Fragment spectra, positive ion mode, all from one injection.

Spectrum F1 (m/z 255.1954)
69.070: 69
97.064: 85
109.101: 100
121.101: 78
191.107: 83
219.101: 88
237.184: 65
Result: The ion is C15H27O3+. Observed at 1.5 min. Collision energy 30.
Annotated peaks: m/z 69.070 C5H9+; m/z 97.064 C6H9O+; m/z 109.101 C8H13+; m/z 121.101 C9H13+; m/z 237.184 C15H25O2+ (loss of H2O)
Possible structures for C15H26O3 [M+H]+ (probability): 0.10 CC1=CCC(C(C)(O)CC=CC(C)(C)OO)CC1; 0.05 4,4,6,8-tetramethyl-5-oxoundec-9-enoic acid, CC=CC(C)CC(C)C(=O)C(C)(C)CCC(=O)O; 0.04 CC(CC=CC(C)(C)OO)C1C=CC(C)(O)CC1; 0.81 none of these

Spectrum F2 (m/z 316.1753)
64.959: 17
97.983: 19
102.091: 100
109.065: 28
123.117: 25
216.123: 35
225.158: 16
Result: The ion is C15H26NO6+. Observed at 1.6 min. Collision energy 30.
Annotated peaks: m/z 102.091 C5H12NO+; m/z 109.065 C7H9O+; m/z 123.117 C9H15+; m/z 216.123 C10H18NO4+

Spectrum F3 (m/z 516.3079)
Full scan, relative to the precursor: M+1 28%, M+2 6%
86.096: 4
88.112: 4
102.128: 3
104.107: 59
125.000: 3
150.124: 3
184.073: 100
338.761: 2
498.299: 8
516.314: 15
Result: Fragments are those of a lysophosphatidylcholine. Mass fits LPC 18:4, C26H46NO7P, as [M+H]+. Observed at 1.6 min. Collision energy 30.
Annotated peaks: m/z 88.112 C5H14N+; m/z 104.107 C5H14NO+; m/z 184.073 C5H15NO4P+

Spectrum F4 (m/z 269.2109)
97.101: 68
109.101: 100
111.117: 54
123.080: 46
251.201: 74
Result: The ion is C16H29O3+. Observed at 1.6 min. Collision energy 30.
Annotated peaks: m/z 97.101 C7H13+; m/z 109.101 C8H13+; m/z 111.117 C8H15+; m/z 123.080 C8H11O+; m/z 251.201 C16H27O2+ (loss of H2O)

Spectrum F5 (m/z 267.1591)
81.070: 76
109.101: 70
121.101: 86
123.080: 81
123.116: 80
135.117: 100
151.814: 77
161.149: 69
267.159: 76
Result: The ion is C15H23O4+. Observed at 1.6 min. Collision energy 30.
Annotated peaks: m/z 81.070 C6H9+; m/z 109.101 C8H13+; m/z 121.101 C9H13+; m/z 123.080 C8H11O+; m/z 123.116 C9H15+; m/z 135.117 C10H15+; m/z 267.159 C15H23O4+ precursor

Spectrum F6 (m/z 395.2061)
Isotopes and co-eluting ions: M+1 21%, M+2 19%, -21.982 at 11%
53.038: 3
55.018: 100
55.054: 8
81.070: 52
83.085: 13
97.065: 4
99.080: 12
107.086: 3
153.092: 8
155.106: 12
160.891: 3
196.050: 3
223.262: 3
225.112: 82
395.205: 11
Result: Ion formula probably C21H31O7+. Observed at 1.6 min. Collision energy 30.
Annotated peaks: m/z 55.018 C3H3O+; m/z 55.054 C4H7+; m/z 81.070 C6H9+; m/z 83.085 C6H11+; m/z 99.080 C6H11O+; m/z 153.092 C9H13O2+; m/z 155.106 C9H15O2+; m/z 225.112 C12H17O4+; m/z 395.205 C21H31O7+ precursor

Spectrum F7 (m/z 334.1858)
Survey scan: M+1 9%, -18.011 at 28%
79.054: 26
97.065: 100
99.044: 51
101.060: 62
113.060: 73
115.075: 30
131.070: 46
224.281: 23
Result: The ion is C15H28NO7+. Observed at 1.6 min. Collision energy 30.
Annotated peaks: m/z 79.054 C6H7+; m/z 97.065 C6H9O+; m/z 99.044 C5H7O2+; m/z 101.060 C5H9O2+; m/z 113.060 C6H9O2+; m/z 115.075 C6H11O2+; m/z 131.070 C6H11O3+

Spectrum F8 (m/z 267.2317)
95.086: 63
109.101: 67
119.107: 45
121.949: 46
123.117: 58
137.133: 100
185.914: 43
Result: The ion is C17H31O2+. Observed at 1.6 min. Collision energy 30.
Annotated peaks: m/z 95.086 C7H11+; m/z 109.101 C8H13+; m/z 119.107 C6H15O2+; m/z 123.117 C9H15+; m/z 137.133 C10H17+

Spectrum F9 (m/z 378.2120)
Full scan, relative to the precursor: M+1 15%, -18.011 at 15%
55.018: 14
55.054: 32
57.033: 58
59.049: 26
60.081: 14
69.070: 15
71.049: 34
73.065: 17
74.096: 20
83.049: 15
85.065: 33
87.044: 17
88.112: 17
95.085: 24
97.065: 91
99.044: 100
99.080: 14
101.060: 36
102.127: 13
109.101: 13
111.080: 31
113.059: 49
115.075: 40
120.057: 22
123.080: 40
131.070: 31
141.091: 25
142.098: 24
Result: The ion is C17H32NO8+. Observed at 1.6 min. Collision energy 30.
Annotated peaks: m/z 55.018 C3H3O+; m/z 55.054 C4H7+; m/z 57.033 C3H5O+; m/z 59.049 C3H7O+; m/z 69.070 C5H9+; m/z 71.049 C4H7O+; m/z 73.065 C4H9O+; m/z 83.049 C5H7O+; m/z 85.065 C5H9O+; m/z 87.044 C4H7O2+; m/z 95.085 C7H11+; m/z 97.065 C6H9O+; m/z 99.044 C5H7O2+; m/z 99.080 C6H11O+; m/z 101.060 C5H9O2+; m/z 109.101 C8H13+; m/z 111.080 C7H11O+; m/z 113.059 C6H9O2+; m/z 115.075 C6H11O2+; m/z 120.057 C8H8O+•; m/z 123.080 C8H11O+; m/z 131.070 C6H11O3+; m/z 141.091 C8H13O2+

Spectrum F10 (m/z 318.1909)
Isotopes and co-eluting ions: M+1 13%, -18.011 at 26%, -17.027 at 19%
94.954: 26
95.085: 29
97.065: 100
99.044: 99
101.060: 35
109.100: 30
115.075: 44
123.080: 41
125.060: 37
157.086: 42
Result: Ion C15H28NO6+, likely [M+NH4]+ of C15H24O6; structure open. Observed at 1.6 min. Collision energy 30.
Annotated peaks: m/z 95.085 C7H11+; m/z 97.065 C6H9O+; m/z 99.044 C5H7O2+; m/z 101.060 C5H9O2+; m/z 109.100 C8H13+; m/z 115.075 C6H11O2+; m/z 123.080 C8H11O+; m/z 125.060 C7H9O2+; m/z 157.086 C8H13O3+

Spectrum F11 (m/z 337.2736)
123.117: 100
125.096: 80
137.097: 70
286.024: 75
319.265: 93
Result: The ion is C21H37O3+. Observed at 1.6 min. Collision energy 30.
Annotated peaks: m/z 123.117 C9H15+; m/z 125.096 C8H13O+; m/z 137.097 C9H13O+

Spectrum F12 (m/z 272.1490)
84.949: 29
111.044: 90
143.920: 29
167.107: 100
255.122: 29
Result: The ion is C13H22NO5+. Observed at 1.7 min. Collision energy 30.
Annotated peaks: m/z 111.044 C6H7O2+; m/z 167.107 C10H15O2+; m/z 255.122 C13H19O5+ (loss of NH3)

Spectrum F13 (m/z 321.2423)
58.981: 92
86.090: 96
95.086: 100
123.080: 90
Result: The ion is C20H33O3+. Observed at 1.7 min. Collision energy 30.
Annotated peaks: m/z 95.086 C7H11+; m/z 123.080 C8H11O+
Possible structures for C20H32O3 [M+H]+ (probability): 0.18 C=C1CCC(O)C2(C)CC=C3C(C)(CCC3(O)C(C)C)CC12O; 0.82 none of these

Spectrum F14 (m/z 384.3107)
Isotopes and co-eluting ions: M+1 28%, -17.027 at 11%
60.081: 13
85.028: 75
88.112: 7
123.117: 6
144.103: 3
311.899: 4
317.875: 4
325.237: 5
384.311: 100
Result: Level 3: CAR 15:1 | C22H41NO4 | [M+H]+. Observed at 1.7 min. Collision energy 30.
Annotated peaks: m/z 60.081 C3H10N+; m/z 85.028 C4H5O2+; m/z 88.112 C5H14N+; m/z 123.117 C9H15+; m/z 325.237 C19H33O4+ (loss of C3H9N); m/z 384.311 C22H42NO4+ precursor

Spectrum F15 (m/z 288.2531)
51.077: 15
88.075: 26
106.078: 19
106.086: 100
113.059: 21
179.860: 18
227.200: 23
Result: [M+H]+ of C16H33NO3: Lauryl diethanolamide, CCCCCCCCCCCC(=O)N(CCO)CCO, or an isomer much like it. Class: Fatty Acyls. Observed at 1.7 min. Collision energy 30.
Annotated peaks: m/z 88.075 C4H10NO+; m/z 106.078 C8H10+•; m/z 106.086 C4H12NO2+; m/z 113.059 C6H9O2+; m/z 227.200 C14H27O2+ (loss of C2H7NO)
Possible structures for C16H33NO3 [M+H]+ (probability): 0.15 Lauryl diethanolamide, CCCCCCCCCCCC(=O)N(CCO)CCO; 0.85 none of these

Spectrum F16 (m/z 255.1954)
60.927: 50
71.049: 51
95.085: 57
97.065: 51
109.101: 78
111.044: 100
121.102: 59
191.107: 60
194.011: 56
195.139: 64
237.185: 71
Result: The ion is C15H27O3+. Observed at 1.7 min. Collision energy 30.
Annotated peaks: m/z 71.049 C4H7O+; m/z 95.085 C7H11+; m/z 97.065 C6H9O+; m/z 109.101 C8H13+; m/z 111.044 C6H7O2+; m/z 237.185 C15H25O2+ (loss of H2O)

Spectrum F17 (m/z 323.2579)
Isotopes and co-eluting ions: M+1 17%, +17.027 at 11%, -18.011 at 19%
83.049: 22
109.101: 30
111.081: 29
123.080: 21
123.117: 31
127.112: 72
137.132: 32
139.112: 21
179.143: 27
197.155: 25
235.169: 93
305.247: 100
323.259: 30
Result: The ion is C20H35O3+. Observed at 1.7 min. Collision energy 30.
Annotated peaks: m/z 83.049 C5H7O+; m/z 109.101 C8H13+; m/z 111.081 C7H11O+; m/z 123.080 C8H11O+; m/z 123.117 C9H15+; m/z 127.112 C8H15O+; m/z 137.132 C10H17+; m/z 139.112 C9H15O+; m/z 179.143 C12H19O+; m/z 235.169 C15H23O2+ (loss of C5H12O); m/z 305.247 C20H33O2+ (loss of H2O); m/z 323.259 C20H35O3+ precursor

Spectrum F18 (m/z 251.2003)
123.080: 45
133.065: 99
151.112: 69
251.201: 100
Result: The ion is C16H27O2+. Observed at 1.7 min. Collision energy 30.
Annotated peaks: m/z 123.080 C8H11O+; m/z 133.065 C9H9O+; m/z 151.112 C10H15O+; m/z 251.201 C16H27O2+ precursor

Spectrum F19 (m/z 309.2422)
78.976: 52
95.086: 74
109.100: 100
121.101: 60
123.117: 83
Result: The ion is C19H33O3+. Observed at 1.7 min. Collision energy 30.
Annotated peaks: m/z 95.086 C7H11+; m/z 109.100 C8H13+; m/z 121.101 C9H13+; m/z 123.117 C9H15+

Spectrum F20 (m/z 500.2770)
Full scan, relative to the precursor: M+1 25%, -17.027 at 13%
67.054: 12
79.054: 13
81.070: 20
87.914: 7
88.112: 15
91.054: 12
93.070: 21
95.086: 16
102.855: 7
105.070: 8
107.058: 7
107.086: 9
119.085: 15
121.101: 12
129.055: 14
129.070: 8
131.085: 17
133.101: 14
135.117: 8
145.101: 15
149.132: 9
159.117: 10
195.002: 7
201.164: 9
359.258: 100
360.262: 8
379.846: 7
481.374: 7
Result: Fragments are those of a lysophosphatidylethanolamine. Mass fits LPE 20:5, C25H42NO7P, as [M+H]+. Observed at 1.7 min. Collision energy 30.
Annotated peaks: m/z 67.054 C5H7+; m/z 79.054 C6H7+; m/z 81.070 C6H9+; m/z 88.112 C5H14N+; m/z 91.054 C7H7+; m/z 93.070 C7H9+; m/z 95.086 C7H11+; m/z 105.070 C8H9+; m/z 107.086 C8H11+; m/z 119.085 C9H11+; m/z 121.101 C9H13+; m/z 129.055 C6H9O3+; m/z 129.070 C10H9+; m/z 131.085 C10H11+; m/z 133.101 C10H13+; m/z 135.117 C10H15+; m/z 145.101 C11H13+; m/z 149.132 C11H17+; m/z 159.117 C12H15+; m/z 201.164 C15H21+; m/z 359.258 C23H35O3+

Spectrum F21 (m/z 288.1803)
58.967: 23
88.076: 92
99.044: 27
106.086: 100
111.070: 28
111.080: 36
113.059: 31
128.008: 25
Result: The ion is C14H26NO5+. Observed at 1.7 min. Collision energy 30.
Annotated peaks: m/z 88.076 C4H10NO+; m/z 99.044 C5H7O2+; m/z 106.086 C4H12NO2+; m/z 111.080 C7H11O+; m/z 113.059 C6H9O2+

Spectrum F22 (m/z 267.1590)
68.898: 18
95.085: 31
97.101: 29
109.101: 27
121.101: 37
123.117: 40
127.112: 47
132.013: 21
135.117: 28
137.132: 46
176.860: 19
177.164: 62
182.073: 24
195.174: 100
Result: The ion is C15H23O4+. Observed at 1.7 min. Collision energy 30.
Annotated peaks: m/z 95.085 C7H11+; m/z 97.101 C7H13+; m/z 109.101 C8H13+; m/z 121.101 C9H13+; m/z 123.117 C9H15+; m/z 127.112 C8H15O+; m/z 135.117 C10H15+; m/z 137.132 C10H17+; m/z 177.164 C13H21+ (loss of C2H2O4); m/z 195.174 C13H23O+ (loss of C2O3)

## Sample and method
Source: Caenorhabditis elegans
Instrument: Thermo Orbitrap ID-X Tribrid
This injection: time: day 1 adult; medium: NGM plates with OP50, 51 mM NaCl; genotype: wild type; material: whole worms (day 1 adults); method: positive mode lipidomics, C18; sample source: C.Elegans tissue
Data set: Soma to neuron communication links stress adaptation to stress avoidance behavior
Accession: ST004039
